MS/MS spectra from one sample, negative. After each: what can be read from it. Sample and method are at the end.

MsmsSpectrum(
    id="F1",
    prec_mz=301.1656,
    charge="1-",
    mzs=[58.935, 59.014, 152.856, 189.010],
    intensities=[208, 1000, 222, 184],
    annotation=["", "C2H3O2-", "", ""]
)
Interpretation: The ion is C15H25O6-. (p = 0.92). RT 29.7 min. CE 30.

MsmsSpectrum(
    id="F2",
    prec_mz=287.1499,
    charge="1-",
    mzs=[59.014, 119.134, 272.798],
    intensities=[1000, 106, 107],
    annotation=["C2H3O2-", "", ""]
)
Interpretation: The ion is C14H23O6-. (p = 0.92). RT 29.9 min. CE 30.

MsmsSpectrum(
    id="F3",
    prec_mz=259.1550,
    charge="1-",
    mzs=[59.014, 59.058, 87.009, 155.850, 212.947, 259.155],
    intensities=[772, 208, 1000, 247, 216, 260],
    annotation=["C2H3O2-", "", "C3H3O3-", "", "", "precursor"]
)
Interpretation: The ion is C13H23O5-. (p = 0.97). RT 29.7 min. CE 30.

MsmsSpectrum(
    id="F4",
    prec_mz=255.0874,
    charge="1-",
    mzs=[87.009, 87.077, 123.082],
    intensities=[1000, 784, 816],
    annotation=["C3H3O3-", "", "C8H11O-"]
)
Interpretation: The ion is C12H15O6-. (p = 0.90). RT 29.7 min. CE 30.

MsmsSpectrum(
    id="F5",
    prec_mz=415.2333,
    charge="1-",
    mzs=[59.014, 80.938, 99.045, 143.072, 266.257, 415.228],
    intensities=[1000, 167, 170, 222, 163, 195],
    annotation=["C2H3O2-", "", "C5H7O2-", "C7H11O3-", "", ""]
)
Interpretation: The ion is C21H35O8-. (p = 0.92). RT 29.9 min. CE 30.

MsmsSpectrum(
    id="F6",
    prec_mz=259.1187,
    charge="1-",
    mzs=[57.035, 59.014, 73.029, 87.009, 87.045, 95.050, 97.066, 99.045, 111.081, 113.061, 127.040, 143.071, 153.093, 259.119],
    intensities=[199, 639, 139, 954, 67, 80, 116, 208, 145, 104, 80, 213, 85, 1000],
    annotation=["C3H5O-", "C2H3O2-", "C3H5O2-", "C3H3O3-", "C4H7O2-", "C6H7O-", "C6H9O-", "C5H7O2-", "C7H11O-", "C6H9O2-", "C6H7O3-", "C7H11O3-", "C9H13O2-", "precursor"]
)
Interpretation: The ion is C12H19O6-. (p = 1.00). RT 29.7 min. CE 30.

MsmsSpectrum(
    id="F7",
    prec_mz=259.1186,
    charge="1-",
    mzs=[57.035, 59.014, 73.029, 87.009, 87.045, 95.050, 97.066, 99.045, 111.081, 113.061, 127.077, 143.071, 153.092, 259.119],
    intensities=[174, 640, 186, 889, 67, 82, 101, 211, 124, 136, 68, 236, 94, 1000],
    annotation=["C3H5O-", "C2H3O2-", "C3H5O2-", "C3H3O3-", "C4H7O2-", "C6H7O-", "C6H9O-", "C5H7O2-", "C7H11O-", "C6H9O2-", "C7H11O2-", "C7H11O3-", "C9H13O2-", "precursor"]
)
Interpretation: The ion is C12H19O6-. (p = 1.00). RT 29.8 min. CE 30.

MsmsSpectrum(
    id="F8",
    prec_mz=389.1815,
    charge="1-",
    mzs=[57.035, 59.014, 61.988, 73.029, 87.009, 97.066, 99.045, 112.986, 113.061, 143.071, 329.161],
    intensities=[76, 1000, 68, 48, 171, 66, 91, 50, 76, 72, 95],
    annotation=["C3H5O-", "C2H3O2-", "", "C3H5O2-", "C3H3O3-", "C6H9O-", "C5H7O2-", "", "C6H9O2-", "C7H11O3-", "C16H25O7-"]
)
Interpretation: The ion is C18H29O9-. (p = 1.00). RT 29.7 min. CE 30.

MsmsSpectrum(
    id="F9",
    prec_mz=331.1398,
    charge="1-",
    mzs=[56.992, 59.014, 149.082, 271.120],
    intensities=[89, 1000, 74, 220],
    annotation=["", "C2H3O2-", "C6H13O4-", ""]
)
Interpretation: The ion is C15H23O8-. (p = 0.98). RT 29.8 min. CE 30.

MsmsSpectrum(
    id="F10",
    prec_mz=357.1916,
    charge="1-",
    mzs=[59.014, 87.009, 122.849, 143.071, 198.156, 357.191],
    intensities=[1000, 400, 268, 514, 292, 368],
    annotation=["C2H3O2-", "C3H3O3-", "", "C7H11O3-", "", "precursor"]
)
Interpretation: The ion is C18H29O7-. (p = 0.93). RT 29.8 min. CE 30.

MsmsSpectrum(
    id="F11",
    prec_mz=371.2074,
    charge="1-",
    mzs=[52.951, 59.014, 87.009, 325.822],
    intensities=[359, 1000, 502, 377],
    annotation=["", "C2H3O2-", "C3H3O3-", ""]
)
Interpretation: The ion is C19H31O7-. (p = 0.95). RT 29.9 min. CE 30.

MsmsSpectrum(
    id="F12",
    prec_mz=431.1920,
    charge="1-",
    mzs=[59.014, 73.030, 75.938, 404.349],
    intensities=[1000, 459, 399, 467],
    annotation=["C2H3O2-", "C3H5O2-", "", ""]
)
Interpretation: The ion is C20H31O10-. (p = 0.92). RT 29.8 min. CE 30.

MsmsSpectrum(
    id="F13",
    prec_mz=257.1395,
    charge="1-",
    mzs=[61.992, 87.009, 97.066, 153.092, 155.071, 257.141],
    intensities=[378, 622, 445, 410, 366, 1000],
    annotation=["", "C3H3O3-", "C6H9O-", "C9H13O2-", "C8H11O3-", "precursor"]
)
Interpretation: The ion is C13H21O5-. (p = 0.93). RT 29.7 min. CE 30.

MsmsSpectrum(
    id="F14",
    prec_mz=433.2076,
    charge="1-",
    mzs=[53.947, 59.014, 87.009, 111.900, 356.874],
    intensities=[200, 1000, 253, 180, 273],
    annotation=["", "C2H3O2-", "C3H3O3-", "", ""]
)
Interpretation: The ion is C20H33O10-. (p = 0.91). RT 29.7 min. CE 30.

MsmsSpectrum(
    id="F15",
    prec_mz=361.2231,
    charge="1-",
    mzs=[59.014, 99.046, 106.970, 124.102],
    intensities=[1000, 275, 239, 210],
    annotation=["C2H3O2-", "C5H7O2-", "", ""]
)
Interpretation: The ion is C18H33O7-. (p = 0.91). RT 29.8 min. CE 30.

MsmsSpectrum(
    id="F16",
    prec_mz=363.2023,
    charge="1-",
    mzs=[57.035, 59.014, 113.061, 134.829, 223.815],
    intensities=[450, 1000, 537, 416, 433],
    annotation=["C3H5O-", "C2H3O2-", "C6H9O2-", "", ""]
)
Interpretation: The ion is C17H31O8-. (p = 0.93). RT 29.7 min. CE 30.

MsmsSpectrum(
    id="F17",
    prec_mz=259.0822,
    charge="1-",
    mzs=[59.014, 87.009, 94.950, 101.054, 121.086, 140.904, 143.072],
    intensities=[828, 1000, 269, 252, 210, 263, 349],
    annotation=["C2H3O2-", "C3H3O3-", "", "", "", "", "C7H11O3-"]
)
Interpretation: The ion is C11H15O7-. (p = 0.99). RT 29.9 min. CE 30.

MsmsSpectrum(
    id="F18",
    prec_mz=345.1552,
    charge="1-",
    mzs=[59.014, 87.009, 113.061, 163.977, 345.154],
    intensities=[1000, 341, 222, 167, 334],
    annotation=["C2H3O2-", "C3H3O3-", "C6H9O2-", "", "precursor"]
)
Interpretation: The ion is C16H25O8-. (p = 0.93). RT 29.8 min. CE 30.

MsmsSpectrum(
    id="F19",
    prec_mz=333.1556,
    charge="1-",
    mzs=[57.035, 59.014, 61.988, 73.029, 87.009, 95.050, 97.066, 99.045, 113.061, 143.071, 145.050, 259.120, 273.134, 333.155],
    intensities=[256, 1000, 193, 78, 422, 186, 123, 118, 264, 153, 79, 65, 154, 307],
    annotation=["C3H5O-", "C2H3O2-", "", "C3H5O2-", "C3H3O3-", "C6H7O-", "C6H9O-", "C5H7O2-", "C6H9O2-", "C7H11O3-", "C6H9O4-", "", "C13H21O6-", "precursor"]
)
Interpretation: The ion is C15H25O8-. (p = 0.93). RT 29.8 min. CE 30.

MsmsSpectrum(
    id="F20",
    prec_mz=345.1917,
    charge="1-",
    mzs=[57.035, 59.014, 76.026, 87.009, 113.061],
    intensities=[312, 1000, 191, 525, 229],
    annotation=["C3H5O-", "C2H3O2-", "", "C3H3O3-", "C6H9O2-"]
)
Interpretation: The ion is C17H29O7-. (p = 0.98). RT 29.9 min. CE 30.

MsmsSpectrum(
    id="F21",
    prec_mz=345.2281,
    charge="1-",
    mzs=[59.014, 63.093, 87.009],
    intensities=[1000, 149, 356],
    annotation=["C2H3O2-", "", "C3H3O3-"]
)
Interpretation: The ion is C18H33O6-. (p = 0.98). RT 29.9 min. CE 30.

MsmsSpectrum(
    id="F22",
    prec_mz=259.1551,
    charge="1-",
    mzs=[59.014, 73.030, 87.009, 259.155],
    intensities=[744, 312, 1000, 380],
    annotation=["C2H3O2-", "C3H5O2-", "C3H3O3-", "precursor"]
)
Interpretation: The ion is C13H23O5-. (p = 0.99). RT 29.8 min. CE 30.

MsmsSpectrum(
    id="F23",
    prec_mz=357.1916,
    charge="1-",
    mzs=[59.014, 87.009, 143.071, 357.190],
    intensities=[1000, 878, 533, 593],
    annotation=["C2H3O2-", "C3H3O3-", "C7H11O3-", "precursor"]
)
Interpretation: The ion is C18H29O7-. (p = 0.99). RT 29.9 min. CE 30.

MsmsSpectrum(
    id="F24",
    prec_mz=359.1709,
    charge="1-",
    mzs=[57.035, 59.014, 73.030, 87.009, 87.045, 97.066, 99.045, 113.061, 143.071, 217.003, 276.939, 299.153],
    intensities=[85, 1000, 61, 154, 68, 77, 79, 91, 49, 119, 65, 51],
    annotation=["C3H5O-", "C2H3O2-", "C3H5O2-", "C3H3O3-", "C4H7O2-", "C6H9O-", "C5H7O2-", "C6H9O2-", "C7H11O3-", "", "", ""]
)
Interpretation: The ion is C17H27O8-. (p = 0.99). RT 29.8 min. CE 30.

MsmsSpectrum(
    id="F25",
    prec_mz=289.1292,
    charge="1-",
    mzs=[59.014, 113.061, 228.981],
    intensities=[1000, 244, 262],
    annotation=["C2H3O2-", "C6H9O2-", ""]
)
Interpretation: The ion is C13H21O7-. (p = 0.93). RT 29.8 min. CE 30.

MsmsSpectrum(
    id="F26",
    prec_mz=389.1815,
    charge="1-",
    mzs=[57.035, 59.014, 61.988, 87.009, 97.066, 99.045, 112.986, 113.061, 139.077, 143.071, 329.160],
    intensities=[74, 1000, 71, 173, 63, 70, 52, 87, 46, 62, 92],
    annotation=["C3H5O-", "C2H3O2-", "", "C3H3O3-", "C6H9O-", "C5H7O2-", "", "C6H9O2-", "C8H11O2-", "C7H11O3-", "C16H25O7-"]
)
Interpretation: The ion is C18H29O9-. (p = 1.00). RT 29.9 min. CE 30.

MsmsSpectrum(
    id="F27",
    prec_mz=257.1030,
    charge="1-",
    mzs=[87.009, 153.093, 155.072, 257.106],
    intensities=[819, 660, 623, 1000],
    annotation=["C3H3O3-", "C9H13O2-", "C8H11O3-", "precursor"]
)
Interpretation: The ion is C12H17O6-. (p = 0.98). RT 29.7 min. CE 30.

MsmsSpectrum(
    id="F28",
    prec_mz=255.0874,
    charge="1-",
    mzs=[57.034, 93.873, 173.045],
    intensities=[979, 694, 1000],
    annotation=["C3H5O-", "", "C7H9O5-"]
)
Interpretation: The ion is C12H15O6-. (p = 0.94). RT 29.8 min. CE 30.

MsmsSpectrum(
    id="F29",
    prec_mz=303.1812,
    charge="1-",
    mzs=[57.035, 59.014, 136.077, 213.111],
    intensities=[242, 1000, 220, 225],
    annotation=["C3H5O-", "C2H3O2-", "", ""]
)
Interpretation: The ion is C15H27O6-. (p = 0.93). RT 29.7 min. CE 30.

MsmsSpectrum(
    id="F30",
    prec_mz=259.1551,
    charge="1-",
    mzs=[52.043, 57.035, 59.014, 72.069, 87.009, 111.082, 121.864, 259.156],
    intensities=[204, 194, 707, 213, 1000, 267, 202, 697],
    annotation=["", "C3H5O-", "C2H3O2-", "", "C3H3O3-", "C7H11O-", "", "precursor"]
)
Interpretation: The ion is C13H23O5-. (p = 0.99). RT 29.9 min. CE 30.

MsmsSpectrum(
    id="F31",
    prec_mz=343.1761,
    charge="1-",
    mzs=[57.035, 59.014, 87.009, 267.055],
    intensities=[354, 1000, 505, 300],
    annotation=["C3H5O-", "C2H3O2-", "C3H3O3-", ""]
)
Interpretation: The ion is C17H27O7-. (p = 0.96). RT 29.9 min. CE 30.

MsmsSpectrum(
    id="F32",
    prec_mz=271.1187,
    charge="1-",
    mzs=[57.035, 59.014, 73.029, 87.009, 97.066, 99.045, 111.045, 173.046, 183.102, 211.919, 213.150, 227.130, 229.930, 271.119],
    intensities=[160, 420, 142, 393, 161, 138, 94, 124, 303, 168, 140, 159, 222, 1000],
    annotation=["C3H5O-", "C2H3O2-", "C3H5O2-", "C3H3O3-", "C6H9O-", "C5H7O2-", "C6H7O2-", "C7H9O5-", "C10H15O3-", "", "", "C12H19O4-", "", "precursor"]
)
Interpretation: The ion is C13H19O6-. (p = 0.98). RT 29.9 min. CE 30.

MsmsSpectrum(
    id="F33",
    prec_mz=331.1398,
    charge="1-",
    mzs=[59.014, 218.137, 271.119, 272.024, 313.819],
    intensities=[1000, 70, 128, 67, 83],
    annotation=["C2H3O2-", "", "C13H19O6-", "", ""]
)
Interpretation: The ion is C15H23O8-. (p = 0.93). RT 29.9 min. CE 30.

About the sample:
Organism or sample type: Caenorhabditis elegans
Acquired on: Thermo Orbitrap ID-X Tribrid
Preparation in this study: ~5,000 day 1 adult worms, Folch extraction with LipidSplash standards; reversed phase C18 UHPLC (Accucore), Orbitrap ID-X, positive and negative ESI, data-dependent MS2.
Medium: NGM plates with OP50, 51 mM NaCl
Method: negative mode lipidomics, C18
Material: whole worms (day 1 adults)
Genotype: osm-8(dr170) mutant
Time: day 1 adult
Data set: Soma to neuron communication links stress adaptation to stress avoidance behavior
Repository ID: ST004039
